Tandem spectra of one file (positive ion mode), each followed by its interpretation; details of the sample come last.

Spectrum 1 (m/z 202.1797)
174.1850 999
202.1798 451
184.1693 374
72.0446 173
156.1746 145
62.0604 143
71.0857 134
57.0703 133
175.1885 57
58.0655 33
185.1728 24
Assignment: C11H24NO2+; most likely C11H23NO2 as [M+H]+. No structure assigned. Class: Carboxylic acids and derivatives. Retention time: 276 s.
Possible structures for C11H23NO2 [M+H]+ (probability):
- CCCCCCCCN(C=O)CCO (in silico) 19%
- not listed 81%
Peak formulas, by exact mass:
- 57.0703: C4H9+ (C7H15NO2 lost)
- 62.0604: C2H8NO+ (C9H16O lost)
- 71.0857: C5H11+ (C6H13NO2 lost)
- 72.0446: C3H6NO+ (C8H18O lost)
- 156.1746: C10H22N+ (CH2O2 lost)
- 174.1850: C10H24NO+ (CO lost)
- 184.1693: C11H22NO+ (H2O lost)
- 202.1798: precursor

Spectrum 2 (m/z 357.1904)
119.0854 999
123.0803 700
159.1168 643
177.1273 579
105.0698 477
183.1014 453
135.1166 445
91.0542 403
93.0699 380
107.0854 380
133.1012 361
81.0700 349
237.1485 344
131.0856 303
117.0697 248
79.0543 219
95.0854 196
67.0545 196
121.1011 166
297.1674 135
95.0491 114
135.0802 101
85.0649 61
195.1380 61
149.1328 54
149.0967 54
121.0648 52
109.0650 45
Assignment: Composition C18H29O7+; not identified further. Retention time: 277 s.
Peak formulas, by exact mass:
- 67.0545: C5H7+
- 79.0543: C6H7+
- 81.0700: C6H9+
- 85.0649: C5H9O+
- 91.0542: C7H7+
- 93.0699: C7H9+
- 95.0491: C6H7O+
- 95.0854: C7H11+
- 105.0698: C8H9+
- 107.0854: C8H11+
- 109.0650: C7H9O+
- 117.0697: C9H9+
- 119.0854: C9H11+
- 121.0648: C8H9O+
- 121.1011: C9H13+
- 123.0803: C8H11O+
- 131.0856: C10H11+
- 135.0802: C9H11O+
- 135.1166: C10H15+
- 149.0967: C10H13O+
- 149.1328: C11H17+
- 159.1168: C12H15+ (C6H14O7 lost)
- 177.1273: C12H17O+ (C6H12O6 lost)
- 183.1014: C10H15O3+ (C8H14O4 lost)
- 195.1380: C12H19O2+ (C6H10O5 lost)
- 237.1485: C14H21O3+ (C4H8O4 lost)

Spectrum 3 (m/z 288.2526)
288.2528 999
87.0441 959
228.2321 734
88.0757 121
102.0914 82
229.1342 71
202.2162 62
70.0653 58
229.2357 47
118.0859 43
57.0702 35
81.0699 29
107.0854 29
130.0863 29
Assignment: C16H34NO3+; most likely C16H33NO3 as [M+H]+. No structure assigned. Retention time: 277 s.
Possible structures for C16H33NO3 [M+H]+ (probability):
- CCCCCCCCCCN(CCO)CCOC(C)=O (in silico) 20%
- not listed 80%
Peak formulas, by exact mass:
- 70.0653: C4H8N+
- 87.0441: C4H7O2+
- 88.0757: C4H10NO+
- 102.0914: C5H12NO+ (C11H22O2 lost)
- 118.0859: C5H12NO2+ (C11H22O lost)
- 202.2162: C12H28NO+ (C4H6O2 lost)
- 228.2321: C14H30NO+ (C2H4O2 lost)
- 288.2528: precursor

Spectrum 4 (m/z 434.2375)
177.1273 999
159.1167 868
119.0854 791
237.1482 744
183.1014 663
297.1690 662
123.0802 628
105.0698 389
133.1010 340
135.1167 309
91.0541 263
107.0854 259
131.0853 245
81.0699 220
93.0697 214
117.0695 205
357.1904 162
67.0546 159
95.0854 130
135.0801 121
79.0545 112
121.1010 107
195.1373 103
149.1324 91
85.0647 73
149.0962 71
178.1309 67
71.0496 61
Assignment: C20H36NO9+; most likely C20H32O9 as [M+NH4]+. No structure assigned. Class: Carboxylic acids and derivatives. Retention time: 275 s.
Peak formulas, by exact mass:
- 67.0546: C5H7+
- 71.0496: C4H7O+
- 79.0545: C6H7+
- 81.0699: C6H9+
- 85.0647: C5H9O+
- 91.0541: C7H7+
- 93.0697: C7H9+
- 95.0854: C7H11+
- 105.0698: C8H9+
- 107.0854: C8H11+
- 117.0695: C9H9+
- 119.0854: C9H11+
- 121.1010: C9H13+
- 123.0802: C8H11O+
- 131.0853: C10H11+
- 135.0801: C9H11O+
- 135.1167: C10H15+
- 149.0962: C10H13O+
- 149.1324: C11H17+
- 159.1167: C12H15+
- 177.1273: C12H17O+
- 183.1014: C10H15O3+
- 195.1373: C12H19O2+
- 237.1482: C14H21O3+ (C6H15NO6 lost)
- 297.1690: C16H25O5+ (C4H11NO4 lost)
- 357.1904: C18H29O7+ (C2H7NO2 lost)

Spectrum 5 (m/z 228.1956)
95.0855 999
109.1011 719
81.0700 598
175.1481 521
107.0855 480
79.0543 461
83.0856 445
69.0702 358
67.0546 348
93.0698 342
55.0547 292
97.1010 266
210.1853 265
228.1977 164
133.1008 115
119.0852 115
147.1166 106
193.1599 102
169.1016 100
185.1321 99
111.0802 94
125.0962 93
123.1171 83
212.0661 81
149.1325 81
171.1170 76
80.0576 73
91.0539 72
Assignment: Composition C13H26NO2+; not identified further. Class: Fatty Acyls. Retention time: 279 s.
Peak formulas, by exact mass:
- 55.0547: C4H7+ (C9H19NO2 lost)
- 67.0546: C5H7+ (C8H19NO2 lost)
- 69.0702: C5H9+ (C8H17NO2 lost)
- 79.0543: C6H7+ (C7H19NO2 lost)
- 81.0700: C6H9+ (C7H17NO2 lost)
- 83.0856: C6H11+ (C7H15NO2 lost)
- 91.0539: C7H7+ (C6H19NO2 lost)
- 93.0698: C7H9+ (C6H17NO2 lost)
- 95.0855: C7H11+ (C6H15NO2 lost)
- 97.1010: C7H13+ (C6H13NO2 lost)
- 107.0855: C8H11+ (C5H15NO2 lost)
- 109.1011: C8H13+ (C5H13NO2 lost)
- 111.0802: C7H11O+ (C6H15NO lost)
- 119.0852: C9H11+ (C4H15NO2 lost)
- 123.1171: C9H15+ (C4H11NO2 lost)
- 125.0962: C8H13O+ (C5H13NO lost)
- 147.1166: C11H15+ (C2H11NO2 lost)
- 149.1325: C11H17+ (C2H9NO2 lost)
- 175.1481: C13H19+ (2 H2O + NH3 lost)
- 210.1853: C13H24NO+ (H2O lost)
- 228.1977: precursor

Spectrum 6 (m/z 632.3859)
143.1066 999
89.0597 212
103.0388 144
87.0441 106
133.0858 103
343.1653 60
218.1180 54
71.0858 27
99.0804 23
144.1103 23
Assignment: C28H58NO14+; most likely C28H54O14 as [M+NH4]+. No structure assigned. Class: Carboxylic acids and derivatives. Retention time: 280 s.
Possible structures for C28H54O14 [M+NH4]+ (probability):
- CCCCCC(=O)OCCOCCOCCOCCOCCOCCOCCOCCOCCOCCOCC(=O)O 48%
- not listed 52%
Peak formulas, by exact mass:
- 87.0441: C4H7O2+
- 89.0597: C4H9O2+
- 103.0388: C4H7O3+
- 143.1066: C8H15O2+
- 218.1180: C13H16NO2+

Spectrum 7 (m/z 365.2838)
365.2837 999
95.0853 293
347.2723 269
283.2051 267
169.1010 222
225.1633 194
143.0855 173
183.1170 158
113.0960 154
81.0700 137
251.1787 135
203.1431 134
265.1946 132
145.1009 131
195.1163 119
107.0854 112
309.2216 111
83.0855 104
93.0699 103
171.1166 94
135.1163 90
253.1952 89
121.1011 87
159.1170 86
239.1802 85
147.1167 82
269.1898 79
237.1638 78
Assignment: Composition C26H37O+; not identified further. Retention time: 269 s.
Peak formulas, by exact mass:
- 81.0700: C6H9+
- 83.0855: C6H11+
- 93.0699: C7H9+
- 95.0853: C7H11+
- 107.0854: C8H11+
- 113.0960: C7H13O+
- 121.1011: C9H13+
- 135.1163: C10H15+
- 143.0855: C11H11+
- 145.1009: C11H13+
- 147.1167: C11H15+
- 159.1170: C12H15+
- 169.1010: C13H13+ (C13H24O lost)
- 171.1166: C13H15+ (C13H22O lost)
- 183.1170: C14H15+ (C12H22O lost)
- 195.1163: C15H15+ (C11H22O lost)
- 203.1431: C14H19O+ (C12H18 lost)
- 225.1633: C17H21+ (C9H16O lost)
- 237.1638: C18H21+ (C8H16O lost)
- 239.1802: C18H23+ (C8H14O lost)
- 251.1787: C19H23+ (C7H14O lost)
- 253.1952: C19H25+ (C7H12O lost)
- 265.1946: C20H25+ (C6H12O lost)
- 269.1898: C19H25O+ (C7H12 lost)
- 283.2051: C20H27O+ (C6H10 lost)
- 309.2216: C22H29O+ (C4H8 lost)
- 347.2723: C26H35+ (H2O lost)
- 365.2837: precursor

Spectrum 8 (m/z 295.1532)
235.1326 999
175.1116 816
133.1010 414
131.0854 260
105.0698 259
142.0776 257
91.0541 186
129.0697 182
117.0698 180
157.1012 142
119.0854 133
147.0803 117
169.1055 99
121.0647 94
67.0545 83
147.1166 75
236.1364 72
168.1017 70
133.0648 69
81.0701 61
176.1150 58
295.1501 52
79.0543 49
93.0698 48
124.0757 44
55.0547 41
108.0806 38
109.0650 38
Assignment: C16H23O5+; most likely C16H22O5 as [M+H]+. No structure assigned. Retention time: 270 s.
Peak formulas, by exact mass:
- 55.0547: C4H7+
- 67.0545: C5H7+
- 79.0543: C6H7+
- 81.0701: C6H9+
- 91.0541: C7H7+
- 93.0698: C7H9+
- 105.0698: C8H9+ (C8H14O5 lost)
- 117.0698: C9H9+ (C7H14O5 lost)
- 119.0854: C9H11+ (C7H12O5 lost)
- 121.0647: C8H9O+ (C8H14O4 lost)
- 129.0697: C10H9+ (C6H14O5 lost)
- 131.0854: C10H11+ (C6H12O5 lost)
- 133.0648: C9H9O+ (C7H14O4 lost)
- 142.0776: C11H10+•
- 147.0803: C10H11O+ (C6H12O4 lost)
- 147.1166: C11H15+ (C5H8O5 lost)
- 157.1012: C12H13+ (C4H10O5 lost)
- 175.1116: C12H15O+ (C4H8O4 lost)
- 235.1326: C14H19O3+ (C2H4O2 lost)

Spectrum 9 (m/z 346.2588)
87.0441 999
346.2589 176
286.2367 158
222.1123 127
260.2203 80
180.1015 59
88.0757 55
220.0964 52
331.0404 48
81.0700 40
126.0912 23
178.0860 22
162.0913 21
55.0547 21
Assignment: Composition C18H36NO5+; not identified further. Retention time: 273 s.
Peak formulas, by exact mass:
- 81.0700: C6H9+
- 87.0441: C4H7O2+
- 88.0757: C4H10NO+
- 180.1015: C10H14NO2+ (C8H22O3 lost)
- 286.2367: C16H32NO3+ (C2H4O2 lost)
- 346.2589: precursor

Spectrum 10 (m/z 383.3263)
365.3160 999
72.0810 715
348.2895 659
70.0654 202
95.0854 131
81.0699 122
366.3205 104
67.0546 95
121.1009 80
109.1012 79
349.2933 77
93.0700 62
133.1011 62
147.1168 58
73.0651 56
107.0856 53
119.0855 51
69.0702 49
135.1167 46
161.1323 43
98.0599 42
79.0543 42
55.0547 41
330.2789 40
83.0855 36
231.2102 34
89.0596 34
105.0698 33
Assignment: C22H43N2O3+; most likely C22H42N2O3 as [M+H]+. No structure assigned. Retention time: 276 s.
Peak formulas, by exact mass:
- 55.0547: C4H7+
- 67.0546: C5H7+
- 69.0702: C5H9+
- 70.0654: C4H8N+
- 72.0810: C4H10N+
- 73.0651: C4H9O+
- 79.0543: C6H7+
- 81.0699: C6H9+
- 93.0700: C7H9+
- 95.0854: C7H11+
- 98.0599: C5H8NO+
- 107.0856: C8H11+
- 109.1012: C8H13+
- 119.0855: C9H11+
- 121.1009: C9H13+
- 135.1167: C10H15+
- 147.1168: C11H15+
- 161.1323: C12H17+
- 330.2789: C22H36NO+ (2 H2O + NH3 lost)
- 348.2895: C22H38NO2+ (H2O + NH3 lost)
- 365.3160: C22H41N2O2+ (H2O lost)

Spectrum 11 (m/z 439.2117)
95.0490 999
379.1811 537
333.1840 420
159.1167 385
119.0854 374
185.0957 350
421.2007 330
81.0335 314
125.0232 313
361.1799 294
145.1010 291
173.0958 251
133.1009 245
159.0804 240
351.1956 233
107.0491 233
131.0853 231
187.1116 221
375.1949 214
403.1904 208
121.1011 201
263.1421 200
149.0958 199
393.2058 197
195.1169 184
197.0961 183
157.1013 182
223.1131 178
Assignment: Composition C26H31O6+; not identified further. Retention time: 275 s.
Peak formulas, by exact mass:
- 81.0335: C5H5O+
- 95.0490: C6H7O+
- 107.0491: C7H7O+
- 119.0854: C9H11+
- 121.1011: C9H13+
- 125.0232: C6H5O3+
- 131.0853: C10H11+
- 145.1010: C11H13+
- 149.0958: C10H13O+
- 157.1013: C12H13+
- 159.0804: C11H11O+
- 159.1167: C12H15+
- 173.0958: C12H13O+
- 185.0957: C13H13O+
- 187.1116: C13H15O+
- 195.1169: C15H15+
- 197.0961: C14H13O+
- 263.1421: C19H19O+ (C7H12O5 lost)
- 333.1840: C23H25O2+ (C3H6O4 lost)
- 351.1956: C23H27O3+ (C3H4O3 lost)
- 361.1799: C24H25O3+ (C2H6O3 lost)
- 375.1949: C25H27O3+ (CH2O2 + H2O lost)
- 393.2058: C25H29O4+ (CH2O2 lost)
- 403.1904: C26H27O4+ (2 H2O lost)
- 421.2007: C26H29O5+ (H2O lost)

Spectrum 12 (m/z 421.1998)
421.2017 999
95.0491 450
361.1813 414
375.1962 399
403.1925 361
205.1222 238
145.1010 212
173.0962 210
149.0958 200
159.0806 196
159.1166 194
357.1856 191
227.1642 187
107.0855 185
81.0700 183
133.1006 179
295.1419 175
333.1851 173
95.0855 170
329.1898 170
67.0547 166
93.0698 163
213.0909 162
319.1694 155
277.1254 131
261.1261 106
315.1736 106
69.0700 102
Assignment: Composition C26H29O5+; not identified further. Retention time: 275 s.
Peak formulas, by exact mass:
- 67.0547: C5H7+
- 69.0700: C5H9+
- 81.0700: C6H9+
- 93.0698: C7H9+
- 95.0491: C6H7O+
- 95.0855: C7H11+
- 107.0855: C8H11+
- 145.1010: C11H13+
- 149.0958: C10H13O+
- 159.0806: C11H11O+
- 159.1166: C12H15+
- 173.0962: C12H13O+
- 205.1222: C13H17O2+
- 213.0909: C14H13O2+
- 315.1736: C23H23O+ (C3H6O4 lost)
- 319.1694: C22H23O2+ (C4H6O3 lost)
- 329.1898: C24H25O+ (C2H4O4 lost)
- 333.1851: C23H25O2+ (C3H4O3 lost)
- 357.1856: C25H25O2+ (CH2O2 + H2O lost)
- 375.1962: C25H27O3+ (CH2O2 lost)
- 421.2017: precursor

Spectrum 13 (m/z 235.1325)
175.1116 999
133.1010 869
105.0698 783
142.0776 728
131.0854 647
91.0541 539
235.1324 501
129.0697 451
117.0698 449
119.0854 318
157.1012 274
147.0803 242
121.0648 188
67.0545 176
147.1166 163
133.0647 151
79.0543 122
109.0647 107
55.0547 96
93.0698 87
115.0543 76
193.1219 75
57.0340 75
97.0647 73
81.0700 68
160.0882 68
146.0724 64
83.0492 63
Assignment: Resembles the [M+H-H2O]+ spectrum of Aerugidiol (CC1=CC(=O)C(=C(C)C)CC2C(C)(O)CCC12O, m/z 233.1536); the precursor differs by +O -CH2. That gives C14H19O3+. The link is tentative. Possibly an in-source product of scan 8. Retention time: 270 s.
Peak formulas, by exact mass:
- 79.0543: C6H7+ (C8H12O3 lost)
- 81.0700: C6H9+ (C8H10O3 lost)
- 83.0492: C5H7O+ (C9H12O2 lost)
- 91.0541: C7H7+ (C7H12O3 lost)
- 93.0698: C7H9+ (C7H10O3 lost)
- 97.0647: C6H9O+ (C8H10O2 lost)
- 105.0698: C8H9+ (C6H10O3 lost)
- 115.0543: C9H7+ (C5H12O3 lost)
- 117.0698: C9H9+ (C5H10O3 lost)
- 119.0854: C9H11+ (C5H8O3 lost)
- 121.0648: C8H9O+ (C6H10O2 lost)
- 129.0697: C10H9+ (C4H10O3 lost)
- 131.0854: C10H11+ (C4H8O3 lost)
- 133.0647: C9H9O+ (C5H10O2 lost)
- 142.0776: C11H10+•
- 147.0803: C10H11O+ (C4H8O2 lost)
- 147.1166: C11H15+ (C3H4O3 lost)
- 157.1012: C12H13+ (C2H6O3 lost)
- 175.1116: C12H15O+ (C2H4O2 lost)
- 193.1219: C12H17O2+ (C2H2O lost)
- 235.1324: precursor

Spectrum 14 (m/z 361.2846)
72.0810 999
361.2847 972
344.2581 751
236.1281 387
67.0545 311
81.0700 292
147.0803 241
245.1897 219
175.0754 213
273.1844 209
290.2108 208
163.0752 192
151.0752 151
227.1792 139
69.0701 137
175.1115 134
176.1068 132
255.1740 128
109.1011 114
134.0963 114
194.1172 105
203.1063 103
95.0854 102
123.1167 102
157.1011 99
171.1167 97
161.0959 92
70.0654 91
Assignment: Composition C22H37N2O2+; not identified further. Retention time: 274 s.
Peak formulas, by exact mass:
- 67.0545: C5H7+
- 69.0701: C5H9+
- 70.0654: C4H8N+
- 72.0810: C4H10N+
- 81.0700: C6H9+
- 95.0854: C7H11+
- 109.1011: C8H13+
- 123.1167: C9H15+
- 134.0963: C9H12N+
- 147.0803: C10H11O+
- 151.0752: C9H11O2+
- 157.1011: C12H13+
- 161.0959: C11H13O+
- 163.0752: C10H11O2+ (C12H26N2 lost)
- 171.1167: C13H15+ (C9H22N2O2 lost)
- 175.0754: C11H11O2+ (C11H26N2 lost)
- 175.1115: C12H15O+ (C10H22N2O lost)
- 176.1068: C11H14NO+ (C11H23NO lost)
- 194.1172: C11H16NO2+ (C11H21N lost)
- 203.1063: C13H15O2+ (C9H22N2 lost)
- 227.1792: C17H23+ (C5H14N2O2 lost)
- 245.1897: C17H25O+ (C5H12N2O lost)
- 273.1844: C18H25O2+ (C4H12N2 lost)
- 290.2108: C18H28NO2+ (C4H9N lost)
- 344.2581: C22H34NO2+ (NH3 lost)
- 361.2847: precursor

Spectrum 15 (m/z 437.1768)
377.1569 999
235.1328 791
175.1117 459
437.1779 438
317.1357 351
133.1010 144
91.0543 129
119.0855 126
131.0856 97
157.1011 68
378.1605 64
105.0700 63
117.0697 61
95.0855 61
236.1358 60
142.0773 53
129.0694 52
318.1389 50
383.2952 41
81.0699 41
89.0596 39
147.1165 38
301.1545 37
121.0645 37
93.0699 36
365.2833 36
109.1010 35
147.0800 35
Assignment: C20H30NaO9+; most likely C20H30O9 as [M+Na]+. No structure assigned. Class: Carboxylic acids and derivatives. Retention time: 271 s.
Possible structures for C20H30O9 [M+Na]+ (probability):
- C=C(CCOC(C)=O)CC1CC(OC(C)=O)C(OC(C)=O)C(CCOC(C)=O)O1 11%
- CC(=O)OC(C)CC(CC(CC1CC2CC(CC(=O)O2)O1)OC(C)=O)OC(C)=O (in silico) 9%
- CC(=O)OC(C)CC(CC(CC1CC(OC(C)=O)C=CO1)OC(C)=O)OC(C)=O (in silico) 5%
- C=CC(CC(COC(C)=O)OC(C)=O)OC(C=C)CC(COC(C)=O)OC(C)=O 4%
- not listed 71%
Peak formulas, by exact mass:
- 81.0699: C6H9+
- 91.0543: C7H7+
- 95.0855: C7H11+
- 105.0700: C8H9+
- 117.0697: C9H9+
- 119.0855: C9H11+
- 129.0694: C10H9+
- 131.0856: C10H11+
- 157.1011: C12H13+
- 175.1117: C12H15O+
- 235.1328: C14H19O3+
- 317.1357: C16H22NaO5+ (C4H8O4 lost)
- 377.1569: C18H26NaO7+ (C2H4O2 lost)
- 437.1779: precursor

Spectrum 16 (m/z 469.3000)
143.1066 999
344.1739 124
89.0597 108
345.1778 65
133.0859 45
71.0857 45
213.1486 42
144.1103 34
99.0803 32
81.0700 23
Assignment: C22H45O10+; most likely C22H44O10 as [M+H]+. No structure assigned. Class: Fatty Acyls. Retention time: 270 s.
Possible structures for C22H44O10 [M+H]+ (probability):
- CCCCCC(=O)OCCOCCOCCOCCOCCOCCOCCOCCO 45%
- not listed 55%
Peak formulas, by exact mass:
- 71.0857: C5H11+
- 89.0597: C4H9O2+
- 143.1066: C8H15O2+
- 213.1486: C12H21O3+

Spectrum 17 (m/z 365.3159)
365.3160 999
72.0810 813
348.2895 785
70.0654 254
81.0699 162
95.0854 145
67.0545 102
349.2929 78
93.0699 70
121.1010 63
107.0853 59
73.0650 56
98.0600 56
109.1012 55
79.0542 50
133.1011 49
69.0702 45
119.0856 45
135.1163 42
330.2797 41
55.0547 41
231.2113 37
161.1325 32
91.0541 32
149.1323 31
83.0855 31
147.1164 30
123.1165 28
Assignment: Composition C22H41N2O2+; not identified further. Retention time: 277 s.
Peak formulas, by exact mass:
- 55.0547: C4H7+
- 67.0545: C5H7+
- 69.0702: C5H9+
- 70.0654: C4H8N+
- 72.0810: C4H10N+
- 73.0650: C4H9O+
- 79.0542: C6H7+
- 81.0699: C6H9+
- 93.0699: C7H9+
- 95.0854: C7H11+
- 98.0600: C5H8NO+
- 107.0853: C8H11+
- 109.1012: C8H13+
- 119.0856: C9H11+
- 121.1010: C9H13+
- 135.1163: C10H15+
- 231.2113: C17H27+ (C5H14N2O2 lost)
- 330.2797: C22H36NO+ (H2O + NH3 lost)
- 348.2895: C22H38NO2+ (NH3 lost)
- 365.3160: precursor

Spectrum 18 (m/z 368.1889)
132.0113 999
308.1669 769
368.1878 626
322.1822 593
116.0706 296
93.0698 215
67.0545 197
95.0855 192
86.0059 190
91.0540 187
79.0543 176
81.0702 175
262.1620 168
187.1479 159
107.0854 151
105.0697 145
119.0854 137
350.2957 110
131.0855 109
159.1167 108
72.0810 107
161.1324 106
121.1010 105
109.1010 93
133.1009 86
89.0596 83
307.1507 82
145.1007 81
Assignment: C19H30NO4S+; most likely C19H29NO4S as [M+H]+. No structure assigned. Retention time: 276 s.
Peak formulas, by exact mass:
- 67.0545: C5H7+
- 72.0810: C4H10N+
- 79.0543: C6H7+
- 81.0702: C6H9+
- 86.0059: C3H4NS+
- 91.0540: C7H7+
- 93.0698: C7H9+
- 95.0855: C7H11+
- 105.0697: C8H9+
- 107.0854: C8H11+
- 109.1010: C8H13+
- 116.0706: C5H10NO2+
- 119.0854: C9H11+
- 121.1010: C9H13+
- 131.0855: C10H11+
- 132.0113: C4H6NO2S+
- 145.1007: C11H13+
- 159.1167: C12H15+
- 161.1324: C12H17+
- 187.1479: C14H19+ (C5H11NO4S lost)
- 262.1620: C16H24NS+ (C3H6O4 lost)
- 308.1669: C17H26NO2S+ (C2H4O2 lost)
- 322.1822: C18H28NO2S+ (CH2O2 lost)
- 368.1878: precursor

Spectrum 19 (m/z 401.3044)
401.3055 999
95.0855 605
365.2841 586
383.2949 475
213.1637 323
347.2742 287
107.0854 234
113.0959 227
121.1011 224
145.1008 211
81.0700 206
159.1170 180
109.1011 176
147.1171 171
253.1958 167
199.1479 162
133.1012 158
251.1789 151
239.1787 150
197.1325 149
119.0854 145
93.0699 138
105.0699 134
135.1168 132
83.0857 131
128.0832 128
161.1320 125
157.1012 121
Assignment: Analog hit: 9-acetyl-17-hydroxy-10,14-dimethyl-20-oxahexacyclo[11.9.0.0<2,10>.0<4,9>.0<14, 19>.0<19,21>]docosane | CC(=O)C12CCCCC1CC1C3CC4OC45CC(O)CCC5(C)C3CCC12C | [M+H]+ | delta +14.0157 | +CH2. Formula C26H40O3, [M+H]+. The formula is firmer than the structure. Retention time: 269 s.
Peak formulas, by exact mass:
- 81.0700: C6H9+
- 93.0699: C7H9+
- 95.0855: C7H11+
- 105.0699: C8H9+
- 107.0854: C8H11+
- 109.1011: C8H13+
- 119.0854: C9H11+
- 121.1011: C9H13+
- 135.1168: C10H15+
- 145.1008: C11H13+
- 147.1171: C11H15+
- 157.1012: C12H13+
- 159.1170: C12H15+
- 161.1320: C12H17+
- 197.1325: C15H17+
- 199.1479: C15H19+
- 213.1637: C16H21+ (C10H20O3 lost)
- 239.1787: C18H23+ (C8H18O3 lost)
- 347.2742: C26H35+ (3 H2O lost)
- 365.2841: C26H37O+ (2 H2O lost)
- 383.2949: C26H39O2+ (H2O lost)
- 401.3055: precursor

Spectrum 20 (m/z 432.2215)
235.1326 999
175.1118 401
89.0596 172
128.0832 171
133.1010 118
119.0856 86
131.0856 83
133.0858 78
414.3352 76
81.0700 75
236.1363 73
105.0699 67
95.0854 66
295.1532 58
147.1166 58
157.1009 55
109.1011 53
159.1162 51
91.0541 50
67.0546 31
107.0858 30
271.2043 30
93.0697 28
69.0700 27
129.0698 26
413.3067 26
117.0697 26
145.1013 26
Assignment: C20H34NO9+; most likely C20H30O9 as [M+NH4]+. No structure assigned. Class: Carboxylic acids and derivatives. Retention time: 271 s.
Peak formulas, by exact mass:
- 81.0700: C6H9+
- 89.0596: C4H9O2+
- 91.0541: C7H7+
- 95.0854: C7H11+
- 105.0699: C8H9+
- 109.1011: C8H13+
- 119.0856: C9H11+
- 131.0856: C10H11+
- 147.1166: C11H15+
- 157.1009: C12H13+
- 159.1162: C12H15+
- 175.1118: C12H15O+
- 235.1326: C14H19O3+ (C6H15NO6 lost)
- 295.1532: C16H23O5+ (C4H11NO4 lost)

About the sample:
Organism or sample type: Homo sapiens
Mass spectrometer: Q Exactive
Study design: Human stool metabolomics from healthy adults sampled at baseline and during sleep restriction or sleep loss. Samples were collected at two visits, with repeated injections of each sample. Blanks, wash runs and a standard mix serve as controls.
This injection: method: C18 reverse phase, positive mode, Q Exactive; material: stool; treatment: baseline (normal sleep); extract: ethanol-water (9:1); time: visit 1
Dataset: ONR Primary - Stool
Repository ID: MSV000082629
